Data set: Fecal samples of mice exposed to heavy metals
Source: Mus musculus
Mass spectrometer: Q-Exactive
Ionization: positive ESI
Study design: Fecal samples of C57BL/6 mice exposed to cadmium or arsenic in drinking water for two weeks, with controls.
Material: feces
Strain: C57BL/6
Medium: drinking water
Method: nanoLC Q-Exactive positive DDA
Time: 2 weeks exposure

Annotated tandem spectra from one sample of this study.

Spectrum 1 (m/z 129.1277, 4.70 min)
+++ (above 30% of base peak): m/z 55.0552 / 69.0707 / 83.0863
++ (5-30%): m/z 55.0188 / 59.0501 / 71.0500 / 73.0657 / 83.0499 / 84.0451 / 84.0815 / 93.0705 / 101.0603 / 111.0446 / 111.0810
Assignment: C8H17O+; most likely C8H16O as [M+H]+. No structure assigned. (p = 0.96).
Peak assignments: 55.0552: C4H7+ loss of C4H10O; 59.0501: C3H7O+ loss of C5H10; 69.0707: C5H9+ loss of C3H8O; 71.0500: C4H7O+ loss of C4H10; 73.0657: C4H9O+ loss of C4H8; 83.0863: C6H11+ loss of C2H6O
Structure candidates for C8H16O [M+H]+, most likely first: 11% 1-Octen-3-ol, C=CC(O)CCCCC; 3% 3,4-dimethylhexanal, CCC(C)C(C)CC=O; 86% none of these

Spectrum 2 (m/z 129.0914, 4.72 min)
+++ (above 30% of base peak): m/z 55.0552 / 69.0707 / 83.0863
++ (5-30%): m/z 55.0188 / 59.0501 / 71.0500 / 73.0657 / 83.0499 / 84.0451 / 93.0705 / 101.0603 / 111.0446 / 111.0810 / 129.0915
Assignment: C7H13O2+; most likely C7H12O2 as [M+H]+. No structure assigned. (p = 0.90).
Peak assignments: 55.0188: C3H3O+ loss of C4H10O; 55.0552: C4H7+ loss of C3H6O2; 59.0501: C3H7O+ loss of C4H6O; 69.0707: C5H9+ loss of C2H4O2; 71.0500: C4H7O+ loss of C3H6O; 73.0657: C4H9O+ loss of C3H4O; 83.0499: C5H7O+ loss of C2H6O; 83.0863: C6H11+ loss of CH2O2; 93.0705: C7H9+ loss of 2 H2O; 101.0603: C5H9O2+ loss of C2H4; 111.0810: C7H11O+ loss of H2O; 129.0915: precursor

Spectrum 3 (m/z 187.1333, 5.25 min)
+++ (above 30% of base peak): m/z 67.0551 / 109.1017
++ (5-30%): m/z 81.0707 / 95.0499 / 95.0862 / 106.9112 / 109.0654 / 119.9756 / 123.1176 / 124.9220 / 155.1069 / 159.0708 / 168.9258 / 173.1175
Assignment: C10H19O3+; most likely C10H18O3 as [M+H]+. No structure assigned. (p = 0.98).
Peak assignments: 67.0551: C5H7+; 81.0707: C6H9+; 95.0499: C6H7O+ loss of C4H12O2; 95.0862: C7H11+ loss of C3H8O3; 109.0654: C7H9O+ loss of C3H10O2; 109.1017: C8H13+ loss of C2H6O3; 123.1176: C9H15+ loss of CH2O2 + H2O; 155.1069: C9H15O2+ loss of CH4O; 173.1175: C9H17O3+ loss of CH2

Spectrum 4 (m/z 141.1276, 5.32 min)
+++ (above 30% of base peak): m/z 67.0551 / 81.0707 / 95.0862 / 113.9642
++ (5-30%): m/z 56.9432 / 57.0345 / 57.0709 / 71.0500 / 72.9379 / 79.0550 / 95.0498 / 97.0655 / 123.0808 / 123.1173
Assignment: C9H17O+; most likely C9H16O as [M+H]+. No structure assigned. (p = 0.98).
Peak assignments: 57.0345: C3H5O+ loss of C6H12; 57.0709: C4H9+ loss of C5H8O; 67.0551: C5H7+ loss of C4H10O; 71.0500: C4H7O+ loss of C5H10; 79.0550: C6H7+ loss of C3H10O; 81.0707: C6H9+ loss of C3H8O; 95.0862: C7H11+ loss of C2H6O; 97.0655: C6H9O+ loss of C3H8; 123.1173: C9H15+ loss of H2O

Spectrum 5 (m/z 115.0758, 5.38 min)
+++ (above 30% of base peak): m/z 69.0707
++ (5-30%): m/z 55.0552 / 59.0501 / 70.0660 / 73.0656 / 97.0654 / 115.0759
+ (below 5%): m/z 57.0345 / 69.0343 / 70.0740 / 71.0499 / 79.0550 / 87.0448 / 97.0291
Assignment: C6H11O2+; most likely C6H10O2 as [M+H]+. No structure assigned. (p = 0.99).
Peak assignments: 55.0552: C4H7+ loss of C2H4O2; 59.0501: C3H7O+ loss of C3H4O; 69.0707: C5H9+ loss of CH2O2; 73.0656: C4H9O+ loss of C2H2O; 97.0654: C6H9O+ loss of H2O; 115.0759: precursor

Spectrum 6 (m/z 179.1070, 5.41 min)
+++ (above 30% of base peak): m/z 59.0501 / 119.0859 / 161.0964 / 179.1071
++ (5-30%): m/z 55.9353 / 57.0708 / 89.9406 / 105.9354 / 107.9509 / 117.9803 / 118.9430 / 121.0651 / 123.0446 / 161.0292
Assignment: C11H15O2+; most likely C11H14O2 as [M+H]+. No structure assigned. (p = 0.94).
Peak assignments: 57.0708: C4H9+; 59.0501: C3H7O+; 119.0859: C9H11+ loss of C2H4O2; 121.0651: C8H9O+ loss of C3H6O; 123.0446: C7H7O2+ loss of C4H8; 161.0964: C11H13O+ loss of H2O; 179.1071: precursor
Structure candidates for C11H14O2 [M+H]+, most likely first: 10% 4-tert-Butylbenzoic acid, CC(C)(C)c1ccc(C(=O)O)cc1; 3% 1-[4-(2-hydroxypropan-2-yl)phenyl]ethanone, CC(=O)c1ccc(C(C)(C)O)cc1; 3% 2-tert-butylbenzoic acid, CC(C)(C)c1ccccc1C(=O)O; 84% none of these

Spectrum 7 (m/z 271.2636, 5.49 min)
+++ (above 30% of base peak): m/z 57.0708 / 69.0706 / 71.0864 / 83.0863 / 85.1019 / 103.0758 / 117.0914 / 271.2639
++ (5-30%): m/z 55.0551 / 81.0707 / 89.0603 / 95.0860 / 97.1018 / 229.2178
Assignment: C17H35O2+; most likely C17H34O2 as [M+H]+. No structure assigned. (p = 0.97).
Peak assignments: 55.0551: C4H7+; 57.0708: C4H9+; 69.0706: C5H9+; 71.0864: C5H11+; 81.0707: C6H9+; 83.0863: C6H11+; 85.1019: C6H13+; 95.0860: C7H11+; 97.1018: C7H13+; 103.0758: C5H11O2+; 117.0914: C6H13O2+; 229.2178: C14H29O2+ loss of C3H6; 271.2639: precursor
Structure candidates for C17H34O2 [M+H]+, most likely first: 37% Methyl hexadecanoate, CCCCCCCCCCCCCCCC(=O)OC; 63% none of these

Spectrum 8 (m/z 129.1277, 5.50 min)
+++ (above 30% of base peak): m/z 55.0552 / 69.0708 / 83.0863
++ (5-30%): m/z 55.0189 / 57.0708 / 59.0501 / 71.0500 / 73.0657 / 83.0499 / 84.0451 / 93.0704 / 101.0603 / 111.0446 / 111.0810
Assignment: C8H17O+; most likely C8H16O as [M+H]+. No structure assigned. (p = 0.96).
Peak assignments: 55.0552: C4H7+ loss of C4H10O; 57.0708: C4H9+ loss of C4H8O; 59.0501: C3H7O+ loss of C5H10; 69.0708: C5H9+ loss of C3H8O; 71.0500: C4H7O+ loss of C4H10; 73.0657: C4H9O+ loss of C4H8; 83.0863: C6H11+ loss of C2H6O
Structure candidates for C8H16O [M+H]+, most likely first: 11% 1-Octen-3-ol, C=CC(O)CCCCC; 3% 3,4-dimethylhexanal, CCC(C)C(C)CC=O; 86% none of these

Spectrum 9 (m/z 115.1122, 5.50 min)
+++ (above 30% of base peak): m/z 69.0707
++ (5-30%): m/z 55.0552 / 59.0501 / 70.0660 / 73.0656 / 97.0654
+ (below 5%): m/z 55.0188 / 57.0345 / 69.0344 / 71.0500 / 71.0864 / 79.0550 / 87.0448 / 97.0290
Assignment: C7H15O+; most likely C7H14O as [M+H]+. No structure assigned. (p = 0.94).
Peak assignments: 55.0552: C4H7+ loss of C3H8O; 59.0501: C3H7O+ loss of C4H8; 69.0707: C5H9+ loss of C2H6O; 73.0656: C4H9O+ loss of C3H6

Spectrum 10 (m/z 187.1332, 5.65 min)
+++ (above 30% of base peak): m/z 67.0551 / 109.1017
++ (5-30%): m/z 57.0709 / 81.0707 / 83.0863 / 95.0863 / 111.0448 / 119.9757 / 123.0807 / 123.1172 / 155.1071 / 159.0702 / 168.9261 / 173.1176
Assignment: The ion is C10H19O3+. (p = 1.00).
Peak assignments: 57.0709: C4H9+; 67.0551: C5H7+; 81.0707: C6H9+; 83.0863: C6H11+; 95.0863: C7H11+ loss of C3H8O3; 109.1017: C8H13+ loss of C2H6O3; 123.0807: C8H11O+ loss of C2H8O2; 123.1172: C9H15+ loss of CH2O2 + H2O; 155.1071: C9H15O2+ loss of CH4O; 173.1176: C9H17O3+ loss of CH2

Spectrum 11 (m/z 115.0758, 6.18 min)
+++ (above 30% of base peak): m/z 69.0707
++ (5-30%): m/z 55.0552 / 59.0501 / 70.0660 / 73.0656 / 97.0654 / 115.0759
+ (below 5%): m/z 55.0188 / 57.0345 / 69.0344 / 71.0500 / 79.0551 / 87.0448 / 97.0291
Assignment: C6H11O2+; most likely C6H10O2 as [M+H]+. No structure assigned. Likely class: Lactones. (p = 0.99).
Peak assignments: 55.0552: C4H7+ loss of C2H4O2; 59.0501: C3H7O+ loss of C3H4O; 69.0707: C5H9+ loss of CH2O2; 73.0656: C4H9O+ loss of C2H2O; 97.0654: C6H9O+ loss of H2O; 115.0759: precursor

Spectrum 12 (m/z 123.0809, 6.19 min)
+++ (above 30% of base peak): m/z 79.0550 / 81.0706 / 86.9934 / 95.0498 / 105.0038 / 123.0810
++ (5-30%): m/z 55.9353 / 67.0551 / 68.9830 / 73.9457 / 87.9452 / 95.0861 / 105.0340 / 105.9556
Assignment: C8H11O+; most likely C8H10O as [M+H]+. No structure assigned. (p = 0.98).
Peak assignments: 67.0551: C5H7+ loss of C3H4O; 79.0550: C6H7+ loss of C2H4O; 81.0706: C6H9+ loss of C2H2O; 95.0498: C6H7O+ loss of C2H4; 95.0861: C7H11+ loss of CO; 123.0810: precursor

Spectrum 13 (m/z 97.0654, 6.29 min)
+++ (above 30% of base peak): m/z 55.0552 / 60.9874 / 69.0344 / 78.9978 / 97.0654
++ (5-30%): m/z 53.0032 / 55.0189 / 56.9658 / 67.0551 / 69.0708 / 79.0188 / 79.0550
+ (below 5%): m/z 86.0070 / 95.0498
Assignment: The ion is C6H9O+. (p = 1.00).
Peak assignments: 53.0032: C3HO+ loss of C3H8; 55.0189: C3H3O+ loss of C3H6; 55.0552: C4H7+ loss of C2H2O; 67.0551: C5H7+ loss of CH2O; 69.0344: C4H5O+ loss of C2H4; 69.0708: C5H9+ loss of CO; 79.0550: C6H7+ loss of H2O; 97.0654: precursor

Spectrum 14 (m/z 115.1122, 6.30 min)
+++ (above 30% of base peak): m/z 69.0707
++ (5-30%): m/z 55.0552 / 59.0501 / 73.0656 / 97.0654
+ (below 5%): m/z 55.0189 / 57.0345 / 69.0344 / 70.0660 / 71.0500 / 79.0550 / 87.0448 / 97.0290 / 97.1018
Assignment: C7H15O+; most likely C7H14O as [M+H]+. No structure assigned. (p = 0.94).
Peak assignments: 55.0552: C4H7+ loss of C3H8O; 59.0501: C3H7O+ loss of C4H8; 69.0707: C5H9+ loss of C2H6O; 73.0656: C4H9O+ loss of C3H6

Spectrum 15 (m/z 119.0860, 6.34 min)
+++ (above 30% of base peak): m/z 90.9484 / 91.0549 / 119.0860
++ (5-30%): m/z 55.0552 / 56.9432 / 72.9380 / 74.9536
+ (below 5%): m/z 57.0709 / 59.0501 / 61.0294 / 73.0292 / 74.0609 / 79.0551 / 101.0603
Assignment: The ion is C9H11+. Possibly formed in the source. (p = 0.98).
Peak assignments: 55.0552: C4H7+ loss of C5H4; 91.0549: C7H7+ loss of C2H4; 119.0860: precursor

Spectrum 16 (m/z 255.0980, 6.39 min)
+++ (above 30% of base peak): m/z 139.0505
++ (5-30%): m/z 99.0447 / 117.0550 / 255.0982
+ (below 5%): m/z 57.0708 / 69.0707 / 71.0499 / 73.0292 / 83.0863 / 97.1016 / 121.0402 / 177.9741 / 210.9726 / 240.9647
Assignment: The ion is C11H15N2O5+. (p = 0.99).
Peak assignments: 99.0447: C5H7O2+; 117.0550: C5H9O3+; 121.0402: C6H5N2O+; 139.0505: C6H7N2O2+; 255.0982: precursor

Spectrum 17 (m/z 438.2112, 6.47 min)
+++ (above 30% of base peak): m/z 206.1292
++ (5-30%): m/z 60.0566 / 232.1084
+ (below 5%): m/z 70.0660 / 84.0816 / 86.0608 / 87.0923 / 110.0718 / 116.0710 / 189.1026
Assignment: No annotation.

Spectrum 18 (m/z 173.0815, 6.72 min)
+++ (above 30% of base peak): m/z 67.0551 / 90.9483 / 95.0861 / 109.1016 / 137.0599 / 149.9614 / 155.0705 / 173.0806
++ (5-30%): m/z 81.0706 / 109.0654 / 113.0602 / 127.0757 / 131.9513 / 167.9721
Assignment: The ion is C8H13O4+. Possibly formed in the source. (p = 0.93).
Peak assignments: 67.0551: C5H7+; 81.0706: C6H9+ loss of C2H4O4; 95.0861: C7H11+ loss of CH2O4; 109.0654: C7H9O+ loss of CH2O2 + H2O; 113.0602: C6H9O2+ loss of C2H4O2; 127.0757: C7H11O2+ loss of CH2O2; 137.0599: C8H9O2+ loss of 2 H2O; 155.0705: C8H11O3+ loss of H2O; 173.0806: precursor

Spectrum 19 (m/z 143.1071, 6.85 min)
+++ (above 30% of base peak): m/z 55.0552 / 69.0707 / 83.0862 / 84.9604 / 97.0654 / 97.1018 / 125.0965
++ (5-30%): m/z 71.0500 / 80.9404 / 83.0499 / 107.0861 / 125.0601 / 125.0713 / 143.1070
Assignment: C8H15O2+; most likely C8H14O2 as [M+H]+. No structure assigned. (p = 0.84).
Peak assignments: 55.0552: C4H7+ loss of C4H8O2; 69.0707: C5H9+ loss of C3H6O2; 71.0500: C4H7O+ loss of C4H8O; 83.0499: C5H7O+ loss of C3H8O; 83.0862: C6H11+ loss of C2H4O2; 97.0654: C6H9O+ loss of C2H6O; 97.1018: C7H13+ loss of CH2O2; 107.0861: C8H11+ loss of 2 H2O; 125.0965: C8H13O+ loss of H2O; 143.1070: precursor

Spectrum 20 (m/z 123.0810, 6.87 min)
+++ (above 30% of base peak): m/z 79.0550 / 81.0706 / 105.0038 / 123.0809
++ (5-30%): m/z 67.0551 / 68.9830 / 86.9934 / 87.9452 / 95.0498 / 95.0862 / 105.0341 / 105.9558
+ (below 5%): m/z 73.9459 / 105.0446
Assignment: C8H11O+; most likely C8H10O as [M+H]+. No structure assigned. (p = 0.98).
Peak assignments: 67.0551: C5H7+ loss of C3H4O; 79.0550: C6H7+ loss of C2H4O; 81.0706: C6H9+ loss of C2H2O; 95.0498: C6H7O+ loss of C2H4; 95.0862: C7H11+ loss of CO; 123.0809: precursor
Structure candidates for C8H10O [M+H]+, most likely first: 6% 1-Phenylethanol, CC(O)c1ccccc1; 4% 4-Ethylphenol, CCc1ccc(O)cc1; 90% none of these

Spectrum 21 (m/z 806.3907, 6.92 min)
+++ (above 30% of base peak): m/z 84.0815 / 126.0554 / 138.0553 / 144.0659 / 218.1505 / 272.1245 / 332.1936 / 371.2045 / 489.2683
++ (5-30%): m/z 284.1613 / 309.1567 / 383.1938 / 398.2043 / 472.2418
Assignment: C32H56N9O15+; most likely C32H55N9O15 as [M+H]+. No structure assigned. (p = 0.99).
Peak assignments: 84.0815: C5H10N+; 126.0554: C6H8NO2+; 138.0553: C7H8NO2+; 144.0659: C6H10NO3+; 218.1505: C9H20N3O3+; 272.1245: C11H18N3O5+; 284.1613: C13H22N3O4+; 332.1936: C13H26N5O5+

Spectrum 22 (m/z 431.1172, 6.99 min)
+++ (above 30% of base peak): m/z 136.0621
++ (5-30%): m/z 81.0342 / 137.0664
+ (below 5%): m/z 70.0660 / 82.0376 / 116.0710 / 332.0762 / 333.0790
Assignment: Unknown.

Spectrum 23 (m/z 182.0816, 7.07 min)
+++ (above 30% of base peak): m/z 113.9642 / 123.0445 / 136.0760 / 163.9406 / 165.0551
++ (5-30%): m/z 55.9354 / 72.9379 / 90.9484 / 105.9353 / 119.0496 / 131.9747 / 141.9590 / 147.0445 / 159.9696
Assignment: C9H11NO3, seen as [M+H]+; assigned to Tyrosine, NC(Cc1ccc(O)cc1)C(=O)O. (p = 0.91).
Peak assignments: 119.0496: C8H7O+ loss of CH5NO2; 123.0445: C7H7O2+ loss of C2H5NO; 136.0760: C8H10NO+ tyrosine immonium; 147.0445: C9H7O2+ loss of H2O + NH3; 165.0551: C9H9O3+ loss of NH3
Structure candidates for C9H11NO3 [M+H]+, most likely first: 91% Tyrosine, NC(Cc1ccc(O)cc1)C(=O)O; 9% none of these

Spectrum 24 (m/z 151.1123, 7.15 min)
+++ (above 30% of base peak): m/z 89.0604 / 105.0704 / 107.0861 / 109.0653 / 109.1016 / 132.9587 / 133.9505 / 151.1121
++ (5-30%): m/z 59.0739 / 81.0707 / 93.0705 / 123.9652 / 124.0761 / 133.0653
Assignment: The ion is C10H15O+. (p = 0.98).
Peak assignments: 81.0707: C6H9+ loss of C4H6O; 93.0705: C7H9+ loss of C3H6O; 105.0704: C8H9+ loss of C2H6O; 107.0861: C8H11+ loss of C2H4O; 109.0653: C7H9O+ loss of C3H6; 109.1016: C8H13+ loss of C2H2O; 151.1121: precursor

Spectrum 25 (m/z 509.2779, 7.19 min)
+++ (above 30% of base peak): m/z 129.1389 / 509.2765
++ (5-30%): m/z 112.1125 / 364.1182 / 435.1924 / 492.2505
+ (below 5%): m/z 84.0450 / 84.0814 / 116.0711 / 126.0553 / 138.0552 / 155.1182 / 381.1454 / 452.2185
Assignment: C28H37N4O5+; most likely C28H36N4O5 as [M+H]+. No structure assigned. (p = 0.95).
Peak assignments: 84.0814: C5H10N+; 112.1125: C7H14N+; 116.0711: C5H10NO2+; 126.0553: C6H8NO2+; 129.1389: C7H17N2+; 138.0552: C7H8NO2+; 155.1182: C8H15N2O+; 381.1454: C21H21N2O5+; 435.1924: C25H27N2O5+ loss of C3H10N2; 452.2185: C25H30N3O5+ loss of C3H7N; 492.2505: C28H34N3O5+ loss of NH3; 509.2765: precursor

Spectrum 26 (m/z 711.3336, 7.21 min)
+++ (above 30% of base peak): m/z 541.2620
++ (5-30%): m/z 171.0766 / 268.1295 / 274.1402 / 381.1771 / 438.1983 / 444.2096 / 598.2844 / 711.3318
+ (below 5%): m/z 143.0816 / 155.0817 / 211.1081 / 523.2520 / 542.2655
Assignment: Not annotated.

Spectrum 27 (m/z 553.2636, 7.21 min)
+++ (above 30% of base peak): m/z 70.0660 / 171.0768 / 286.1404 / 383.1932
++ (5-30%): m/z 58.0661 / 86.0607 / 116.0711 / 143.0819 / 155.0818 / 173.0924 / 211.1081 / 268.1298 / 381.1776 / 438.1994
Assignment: C24H37N6O9+; most likely C24H36N6O9 as [M+H]+. No structure assigned. (p = 0.92).
Peak assignments: 58.0661: C3H8N+; 70.0660: C4H8N+; 86.0607: C4H8NO+; 116.0711: C5H10NO2+; 143.0819: C6H11N2O2+; 155.0818: C7H11N2O2+; 171.0768: C7H11N2O3+; 173.0924: C7H13N2O3+; 211.1081: C10H15N2O3+; 268.1298: C12H18N3O4+; 286.1404: C12H20N3O5+; 381.1776: C17H25N4O6+; 383.1932: C17H27N4O6+; 438.1994: C19H28N5O7+
Structure candidates for C24H36N6O9 [M+H]+, most likely first: 13% O=C(NCC(=O)N1CCCC1C(=O)N1CC(O)CC1C(=O)NCC(=O)N1CCCC1C(=O)O)C1CC(O)CN1 (in silico); 87% none of these

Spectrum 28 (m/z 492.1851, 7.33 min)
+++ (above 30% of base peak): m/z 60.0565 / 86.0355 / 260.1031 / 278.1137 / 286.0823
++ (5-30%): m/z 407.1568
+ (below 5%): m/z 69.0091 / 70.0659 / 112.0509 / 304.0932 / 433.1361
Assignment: No annotation.

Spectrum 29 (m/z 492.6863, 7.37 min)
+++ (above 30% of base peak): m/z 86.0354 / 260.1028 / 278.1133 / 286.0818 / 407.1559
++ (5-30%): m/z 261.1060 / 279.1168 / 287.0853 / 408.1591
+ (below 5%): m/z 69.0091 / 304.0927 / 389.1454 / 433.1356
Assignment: Not annotated.

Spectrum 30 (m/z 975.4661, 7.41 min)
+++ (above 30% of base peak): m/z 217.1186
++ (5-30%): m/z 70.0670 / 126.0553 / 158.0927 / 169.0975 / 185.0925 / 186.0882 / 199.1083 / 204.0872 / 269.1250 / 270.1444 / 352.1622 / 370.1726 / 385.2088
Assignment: Not annotated.
